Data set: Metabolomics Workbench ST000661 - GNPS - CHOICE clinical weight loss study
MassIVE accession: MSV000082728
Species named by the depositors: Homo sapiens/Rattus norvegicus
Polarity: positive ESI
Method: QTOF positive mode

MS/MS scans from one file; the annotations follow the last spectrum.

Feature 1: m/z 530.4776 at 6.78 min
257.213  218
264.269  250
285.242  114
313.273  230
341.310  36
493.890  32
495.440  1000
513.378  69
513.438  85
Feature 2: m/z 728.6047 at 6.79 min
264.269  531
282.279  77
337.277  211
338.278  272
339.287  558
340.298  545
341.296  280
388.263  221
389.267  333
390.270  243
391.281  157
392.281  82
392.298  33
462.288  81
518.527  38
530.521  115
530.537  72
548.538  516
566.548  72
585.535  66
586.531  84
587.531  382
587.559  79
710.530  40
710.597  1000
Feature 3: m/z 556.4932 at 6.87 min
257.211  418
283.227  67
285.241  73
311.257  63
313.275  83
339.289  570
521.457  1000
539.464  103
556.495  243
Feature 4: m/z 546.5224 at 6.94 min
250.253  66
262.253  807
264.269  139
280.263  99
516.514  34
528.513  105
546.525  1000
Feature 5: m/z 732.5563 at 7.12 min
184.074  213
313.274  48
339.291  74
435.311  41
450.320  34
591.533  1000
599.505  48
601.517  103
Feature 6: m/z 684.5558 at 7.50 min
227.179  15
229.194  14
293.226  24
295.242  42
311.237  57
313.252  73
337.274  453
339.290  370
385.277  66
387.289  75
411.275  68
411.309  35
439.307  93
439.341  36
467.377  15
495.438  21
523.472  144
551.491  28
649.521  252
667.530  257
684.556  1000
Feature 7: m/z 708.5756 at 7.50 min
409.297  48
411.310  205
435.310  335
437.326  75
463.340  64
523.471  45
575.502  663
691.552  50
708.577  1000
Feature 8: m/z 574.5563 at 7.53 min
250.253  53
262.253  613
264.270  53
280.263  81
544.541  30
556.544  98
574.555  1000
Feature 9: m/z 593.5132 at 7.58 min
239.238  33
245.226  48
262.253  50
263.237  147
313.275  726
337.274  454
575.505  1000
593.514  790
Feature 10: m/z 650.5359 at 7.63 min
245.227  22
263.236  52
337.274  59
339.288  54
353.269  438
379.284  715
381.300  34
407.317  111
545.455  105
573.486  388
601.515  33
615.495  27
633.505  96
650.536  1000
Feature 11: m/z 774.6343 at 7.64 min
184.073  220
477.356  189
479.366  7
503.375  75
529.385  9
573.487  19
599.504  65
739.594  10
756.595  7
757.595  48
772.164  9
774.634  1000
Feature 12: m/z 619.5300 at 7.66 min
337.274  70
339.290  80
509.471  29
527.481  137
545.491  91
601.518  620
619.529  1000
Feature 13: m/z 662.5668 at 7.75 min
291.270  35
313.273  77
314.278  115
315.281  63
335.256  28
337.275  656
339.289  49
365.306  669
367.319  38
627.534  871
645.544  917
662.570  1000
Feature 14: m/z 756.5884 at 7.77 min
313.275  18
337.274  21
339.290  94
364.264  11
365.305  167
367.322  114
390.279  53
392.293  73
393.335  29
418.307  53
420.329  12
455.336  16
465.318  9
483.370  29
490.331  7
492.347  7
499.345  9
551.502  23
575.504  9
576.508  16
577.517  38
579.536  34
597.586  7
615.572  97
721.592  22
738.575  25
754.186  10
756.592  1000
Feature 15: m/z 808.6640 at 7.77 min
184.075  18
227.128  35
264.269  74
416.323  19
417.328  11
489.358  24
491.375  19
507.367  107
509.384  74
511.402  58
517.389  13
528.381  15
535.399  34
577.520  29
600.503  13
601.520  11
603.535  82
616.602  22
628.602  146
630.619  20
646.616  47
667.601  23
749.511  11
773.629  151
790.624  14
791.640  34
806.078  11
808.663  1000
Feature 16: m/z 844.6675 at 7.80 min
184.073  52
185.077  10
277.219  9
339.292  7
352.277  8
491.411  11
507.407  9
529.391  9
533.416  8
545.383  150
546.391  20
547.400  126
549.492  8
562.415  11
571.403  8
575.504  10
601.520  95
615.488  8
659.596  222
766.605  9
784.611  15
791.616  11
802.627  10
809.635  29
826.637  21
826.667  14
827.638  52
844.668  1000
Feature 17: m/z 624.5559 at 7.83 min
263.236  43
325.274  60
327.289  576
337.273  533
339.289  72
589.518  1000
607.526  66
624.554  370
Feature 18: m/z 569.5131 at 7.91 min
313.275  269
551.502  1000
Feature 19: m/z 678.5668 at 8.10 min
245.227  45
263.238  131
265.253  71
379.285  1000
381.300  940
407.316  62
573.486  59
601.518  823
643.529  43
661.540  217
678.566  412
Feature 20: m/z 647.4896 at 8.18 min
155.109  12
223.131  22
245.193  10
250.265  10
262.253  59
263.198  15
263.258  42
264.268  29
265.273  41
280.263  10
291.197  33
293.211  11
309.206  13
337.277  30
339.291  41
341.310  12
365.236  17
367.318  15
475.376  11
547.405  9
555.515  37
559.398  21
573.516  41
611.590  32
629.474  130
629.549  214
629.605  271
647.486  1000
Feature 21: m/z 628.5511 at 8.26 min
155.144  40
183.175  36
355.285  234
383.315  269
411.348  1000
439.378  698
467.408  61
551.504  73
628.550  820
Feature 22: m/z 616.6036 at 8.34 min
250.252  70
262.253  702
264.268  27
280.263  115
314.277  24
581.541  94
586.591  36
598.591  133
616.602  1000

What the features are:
1 (530.4776): Ion formula C31H64NO5+; adduct and structure open. Likely class: Glycerolipids.
Assigned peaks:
m/z 495.440 C31H59O4+ (loss of H2O + NH3)
m/z 313.273 C19H37O3+
m/z 285.242 C17H33O3+
m/z 264.269 C18H34N+
m/z 257.213 C15H29O3+
2 (728.6047): hexosylceramide; HexCer 18:1;O2/18:0; C42H81NO8; [M+H]+.
Assigned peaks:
m/z 710.597 C42H80NO7+ (loss of H2O)
m/z 587.559 C36H75O5+ (loss of C6H7NO3)
m/z 548.538 C36H70NO2+ (loss of C6H12O6)
m/z 392.281 C23H38NO4+
m/z 389.267 C24H37O4+
m/z 337.277 C24H35N+•
m/z 282.279 C18H36NO+
m/z 264.269 C18H34N+
3 (556.4932): Fragments are those of a diacylglycerol. Mass fits DG 12:0_18:1, C33H62O5, as [M+NH4]+.
Assigned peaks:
m/z 556.495 C33H66NO5+ precursor
m/z 521.457 C33H61O4+ (loss of H2O + NH3)
m/z 339.289 C21H39O3+
m/z 313.275 C19H37O3+
m/z 311.257 C19H35O3+
m/z 285.241 C17H33O3+
m/z 283.227 C17H31O3+
m/z 257.211 C15H29O3+
4 (546.5224): Ion formula C36H68NO2+; adduct and structure open. Likely class: Fatty Acyls.
Assigned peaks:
m/z 546.525 C36H68NO2+ precursor
m/z 528.513 C36H66NO+ (loss of H2O)
m/z 516.514 C35H66NO+ (loss of CH2O)
m/z 280.263 C18H34NO+
m/z 264.269 C18H34N+
m/z 262.253 C18H32N+
m/z 250.253 C17H32N+
5 (732.5563): Ion formula C40H79NO8P+; adduct and structure open. Likely class: Glycerophospholipids.
Assigned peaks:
m/z 601.517 C39H69O4+ (loss of CH10NO4P)
m/z 599.505 C39H67O4+ (loss of CH12NO4P)
m/z 591.533 C38H71O4+ (loss of C2H8NO4P)
m/z 339.291 C21H39O3+
m/z 313.274 C19H37O3+
m/z 184.074 C5H15NO4P+
6 (684.5558): Ion formula C43H74NO5+; adduct and structure open. Likely class: Glycerolipids.
Assigned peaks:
m/z 684.556 C43H74NO5+ precursor
m/z 667.530 C43H71O5+ (loss of NH3)
m/z 649.521 C43H69O4+ (loss of H2O + NH3)
m/z 523.472 C33H63O4+ (loss of C10H11NO)
m/z 439.341 C26H47O5+
m/z 439.307 C28H41NO3+•
m/z 411.309 C24H43O5+
m/z 411.275 C26H37NO3+•
m/z 387.289 C25H39O3+
m/z 339.290 C21H39O3+
m/z 337.274 C21H37O3+
m/z 313.252 C22H33O+
m/z 311.237 C22H31O+
m/z 295.242 C22H31+
m/z 293.226 C22H29+
7 (708.5756): Ion formula C42H78NO7+; adduct and structure open. Likely class: Glycerolipids.
Assigned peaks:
m/z 708.577 C42H78NO7+ precursor
m/z 691.552 C42H75O7+ (loss of NH3)
m/z 575.502 C37H67O4+ (loss of C5H11NO3)
m/z 523.471 C33H63O4+ (loss of C9H15NO3)
m/z 463.340 C28H47O5+
m/z 437.326 C26H45O5+
m/z 435.310 C26H43O5+
m/z 411.310 C24H43O5+
m/z 409.297 C24H41O5+
8 (574.5563): Ion formula C38H72NO2+; adduct and structure open. Likely class: Fatty Acyls.
Assigned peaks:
m/z 574.555 C38H72NO2+ precursor
m/z 556.544 C38H70NO+ (loss of H2O)
m/z 280.263 C18H34NO+
m/z 264.270 C18H34N+
m/z 262.253 C18H32N+
m/z 250.253 C17H32N+
9 (593.5132): Ion C37H69O5+, likely [M+H]+ of C37H68O5; structure open. Likely class: Glycerolipids.
Assigned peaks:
m/z 593.514 C37H69O5+ precursor
m/z 575.505 C37H67O4+ (loss of H2O)
m/z 337.274 C21H37O3+
m/z 313.275 C19H37O3+
m/z 263.237 C18H31O+
m/z 245.226 C18H29+
10 (650.5359): Ion C39H72NO6+, likely [M+NH4]+ of C39H68O6; structure open. Likely class: Glycerolipids.
Assigned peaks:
m/z 650.536 C39H72NO6+ precursor
m/z 573.486 C37H65O4+ (loss of C2H7NO2)
m/z 545.455 C35H61O4+ (loss of C4H11NO2)
m/z 407.317 C25H43O4+
m/z 381.300 C23H41O4+
m/z 379.284 C23H39O4+
m/z 353.269 C21H37O4+
m/z 339.288 C21H39O3+
m/z 337.274 C21H37O3+
m/z 263.236 C18H31O+
11 (774.6343): ether phosphatidylcholine; PC O-36:1; C44H88NO7P; [M+H]+. Only the total of carbons and double bonds is known.
Assigned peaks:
m/z 774.634 C44H89NO7P+ precursor
m/z 184.073 C5H15NO4P+
12 (619.5300): Ion formula C39H71O5+; adduct and structure open. Likely class: Glycerolipids.
Assigned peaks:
m/z 619.529 C39H71O5+ precursor
m/z 601.518 C39H69O4+ (loss of H2O)
m/z 545.491 C36H65O3+ (loss of C3H6O2)
m/z 527.481 C36H63O2+ (loss of C3H8O3)
m/z 509.471 C36H61O+ (loss of C3H10O4)
m/z 339.290 C21H39O3+
m/z 337.274 C21H37O3+
13 (662.5668): Tentative composition C41H76NO5+.
Assigned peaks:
m/z 662.570 C41H76NO5+ precursor
m/z 645.544 C41H73O5+ (loss of NH3)
m/z 627.534 C41H71O4+ (loss of H2O + NH3)
m/z 367.319 C23H43O3+
m/z 365.306 C23H41O3+
m/z 339.289 C21H39O3+
m/z 337.275 C21H37O3+
m/z 313.273 C19H37O3+
14 (756.5884): Ion C43H83NO7P+, likely [M+H]+ of C43H82NO7P; structure open. Likely class: Glycerophospholipids.
Assigned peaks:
m/z 756.592 C43H83NO7P+ precursor
m/z 615.572 C41H75O3+ (loss of C2H8NO4P)
m/z 579.536 C37H71O4+ (loss of C6H12NO3P)
m/z 577.517 C37H69O4+ (loss of C6H14NO3P)
m/z 575.504 C37H67O4+ (loss of C6H16NO3P)
m/z 551.502 C35H67O4+
m/z 492.347 C25H51NO6P+
m/z 490.331 C25H49NO6P+
m/z 418.307 C22H45NO4P+
m/z 393.335 C25H45O3+
m/z 392.293 C20H43NO4P+
m/z 367.322 C23H43O3+
m/z 365.305 C23H41O3+
m/z 339.290 C21H39O3+
m/z 337.274 C21H37O3+
m/z 313.275 C19H37O3+
15 (808.6640): Level 3: HexCer 18:1;O2/24:2 | C48H89NO8 | [M+H]+.
Assigned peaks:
m/z 808.663 C48H90NO8+ precursor
m/z 791.640 C48H87O8+ (loss of NH3)
m/z 773.629 C48H85O7+ (loss of H2O + NH3)
m/z 667.601 C45H79O3+ (loss of C3H11NO5)
m/z 646.616 C42H80NO3+ (loss of C6H10O5)
m/z 630.619 C42H80NO2+ (loss of C6H10O6)
m/z 628.602 C42H78NO2+ (loss of C6H12O6)
m/z 616.602 C41H78NO2+ (loss of C7H12O6)
m/z 603.535 C39H71O4+
m/z 601.520 C39H69O4+
m/z 577.520 C37H69O4+
m/z 535.399 C32H55O6+
m/z 511.402 C30H55O6+
m/z 509.384 C30H53O6+
m/z 507.367 C30H51O6+
m/z 491.375 C30H51O5+
m/z 264.269 C18H34N+
m/z 227.128 C12H19O4+
16 (844.6675): Unknown.
17 (624.5559): [M+NH4]+ of DG 17:0_18:2, C38H70O5 (rule-based lipid annotation).
Assigned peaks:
m/z 624.554 C38H74NO5+ precursor
m/z 589.518 C38H69O4+ (loss of H2O + NH3)
m/z 339.289 C21H39O3+
m/z 337.273 C21H37O3+
m/z 327.289 C20H39O3+
m/z 325.274 C20H37O3+
m/z 263.236 C18H31O+
18 (569.5131): Tentative composition C35H69O5+.
Assigned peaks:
m/z 551.502 C35H67O4+ (loss of H2O)
m/z 313.275 C19H37O3+
19 (678.5668): Tentative composition C41H76NO6+.
Assigned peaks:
m/z 678.566 C41H76NO6+ precursor
m/z 661.540 C41H73O6+ (loss of NH3)
m/z 643.529 C41H71O5+ (loss of H2O + NH3)
m/z 601.518 C39H69O4+ (loss of C2H7NO2)
m/z 573.486 C37H65O4+ (loss of C4H11NO2)
m/z 407.316 C25H43O4+
m/z 381.300 C23H41O4+
m/z 379.285 C23H39O4+
m/z 265.253 C18H33O+
m/z 263.238 C18H31O+
m/z 245.227 C18H29+
20 (647.4896): Unassigned.
21 (628.5511): Level 3: TG 34:0 | C37H70O6 | [M+NH4]+.
Assigned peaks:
m/z 628.550 C37H74NO6+ precursor
m/z 551.504 C35H67O4+ (loss of C2H7NO2)
m/z 467.408 C29H55O4+ (loss of C8H19NO2)
m/z 439.378 C27H51O4+ (loss of C10H23NO2)
m/z 411.348 C25H47O4+
m/z 383.315 C23H43O4+
m/z 355.285 C21H39O4+
m/z 155.144 C10H19O+
22 (616.6036): Ion formula C41H78NO2+; adduct and structure open.
Assigned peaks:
m/z 616.602 C41H78NO2+ precursor
m/z 598.591 C41H76NO+ (loss of H2O)
m/z 586.591 C40H76NO+ (loss of CH2O)
m/z 280.263 C18H34NO+
m/z 262.253 C18H32N+
m/z 250.252 C17H32N+
